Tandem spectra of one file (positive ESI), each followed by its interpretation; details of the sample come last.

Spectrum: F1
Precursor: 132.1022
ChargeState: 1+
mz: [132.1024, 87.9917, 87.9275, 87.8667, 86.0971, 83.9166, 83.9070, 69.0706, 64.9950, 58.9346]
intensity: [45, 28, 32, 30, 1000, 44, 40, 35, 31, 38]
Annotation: C6H14NO2+; most likely C6H13NO2 as [M+H]+. No structure assigned. Likely class: Carboxylic acids and derivatives. (p = 0.96). Retention 21.4 min.
Peaks:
- 132.1024 C6H14NO2+ precursor
- 86.0971 C5H12N+ loss of CH2O2
Structure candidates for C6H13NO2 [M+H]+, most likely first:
- Leucine, CC(C)CC(N)C(=O)O (0.30)
- Norleucine, CCCCC(N)C(=O)O (0.12)
- not listed (0.58)

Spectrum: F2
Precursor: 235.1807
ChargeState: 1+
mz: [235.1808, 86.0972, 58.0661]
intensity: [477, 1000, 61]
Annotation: C14H23N2O+; most likely C14H22N2O as [M+H]+. No structure assigned. (p = 0.99). Retention 23.5 min.
Peaks:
- 235.1808 C14H23N2O+ precursor
- 86.0972 C5H12N+
- 58.0661 C3H8N+

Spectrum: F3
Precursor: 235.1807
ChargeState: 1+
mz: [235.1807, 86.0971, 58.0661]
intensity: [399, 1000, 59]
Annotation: C14H23N2O+; most likely C14H22N2O as [M+H]+. No structure assigned. (p = 0.99). Retention 24.8 min.
Peaks:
- 235.1807 C14H23N2O+ precursor
- 86.0971 C5H12N+
- 58.0661 C3H8N+

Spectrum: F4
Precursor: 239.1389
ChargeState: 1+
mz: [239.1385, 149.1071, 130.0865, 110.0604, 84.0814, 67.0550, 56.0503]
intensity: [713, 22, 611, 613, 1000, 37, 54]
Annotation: C12H19N2O3+; most likely C12H18N2O3 as [M+H]+. No structure assigned. (p = 0.95). Retention 17.2 min.
Peaks:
- 239.1385 C12H19N2O3+ precursor
- 130.0865 C6H12NO2+
- 110.0604 C6H8NO+
- 84.0814 C5H10N+
- 56.0503 C3H6N+
Structure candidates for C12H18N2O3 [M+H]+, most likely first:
- 2-amino-6-(2-methyl-4-oxopyridin-1-yl)hexanoic acid, Cc1cc(=O)ccn1CCCCC(N)C(=O)O (0.08)
- NC(CCCCNc1ccc(O)cc1)C(=O)O (in silico) (0.03)
- not listed (0.89)

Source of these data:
Organism: Homo sapiens
MS platform: Thermo Q Exactive HF hybrid Orbitrap
Sample: clinical group: not peanut allergic (tolerant); material: feces; chromatography: HILIC; SeQuant ZIC-pHILIC (150 x 2.1 mm,5um); allergic infant: Tolerant 8 yrs
Study: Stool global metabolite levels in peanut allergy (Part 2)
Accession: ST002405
